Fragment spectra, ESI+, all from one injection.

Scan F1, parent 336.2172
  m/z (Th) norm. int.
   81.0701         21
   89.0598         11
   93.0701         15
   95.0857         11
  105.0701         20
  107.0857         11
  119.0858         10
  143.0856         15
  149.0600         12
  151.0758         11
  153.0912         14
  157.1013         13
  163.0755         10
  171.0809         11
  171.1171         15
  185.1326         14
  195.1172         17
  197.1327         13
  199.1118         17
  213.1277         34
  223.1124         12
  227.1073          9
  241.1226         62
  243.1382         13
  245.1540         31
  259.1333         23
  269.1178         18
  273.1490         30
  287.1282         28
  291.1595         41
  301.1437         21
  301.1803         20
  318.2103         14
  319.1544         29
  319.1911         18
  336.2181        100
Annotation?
Fragment formulas: 291.1595 C17H23O4+, 241.1226 C16H17O2+. Ion C19H30NO4+, likely [M+NH4]+ of C19H26O4; structure open. Estimated probability 0.97. tR 497 s.

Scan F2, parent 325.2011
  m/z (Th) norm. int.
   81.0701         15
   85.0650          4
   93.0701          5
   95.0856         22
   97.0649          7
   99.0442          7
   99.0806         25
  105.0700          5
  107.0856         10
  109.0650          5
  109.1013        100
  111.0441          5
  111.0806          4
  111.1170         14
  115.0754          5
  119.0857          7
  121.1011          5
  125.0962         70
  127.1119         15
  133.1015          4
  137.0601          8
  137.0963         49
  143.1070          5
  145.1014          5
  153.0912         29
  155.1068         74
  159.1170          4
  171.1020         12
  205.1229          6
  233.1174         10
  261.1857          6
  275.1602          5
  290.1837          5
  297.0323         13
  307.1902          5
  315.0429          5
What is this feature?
Main product ions: 155.1068 C9H15O2+, 137.0963 C9H13O+, 125.0962 C8H13O+, 109.1013 C8H13+. Composition C18H29O5+; not identified further. Estimated probability 1.00. tR 498 s.

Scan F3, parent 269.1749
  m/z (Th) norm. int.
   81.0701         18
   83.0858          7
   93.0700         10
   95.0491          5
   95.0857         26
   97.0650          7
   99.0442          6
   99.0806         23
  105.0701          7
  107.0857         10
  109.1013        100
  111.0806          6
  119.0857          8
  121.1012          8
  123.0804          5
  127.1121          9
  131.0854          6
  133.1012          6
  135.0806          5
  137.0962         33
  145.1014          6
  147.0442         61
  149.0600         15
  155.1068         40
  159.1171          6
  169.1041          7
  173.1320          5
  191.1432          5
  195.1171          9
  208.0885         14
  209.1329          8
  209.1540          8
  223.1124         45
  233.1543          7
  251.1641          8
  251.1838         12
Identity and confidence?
Peaks explained: 155.1068 C9H15O2+, 147.0442 C9H7O2+, 109.1013 C8H13+. Composition C15H25O4+; not identified further. Estimated probability 0.94. tR 498 s.

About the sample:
Source given for the study: environmental samples
Acquired on: Q Exactive
Study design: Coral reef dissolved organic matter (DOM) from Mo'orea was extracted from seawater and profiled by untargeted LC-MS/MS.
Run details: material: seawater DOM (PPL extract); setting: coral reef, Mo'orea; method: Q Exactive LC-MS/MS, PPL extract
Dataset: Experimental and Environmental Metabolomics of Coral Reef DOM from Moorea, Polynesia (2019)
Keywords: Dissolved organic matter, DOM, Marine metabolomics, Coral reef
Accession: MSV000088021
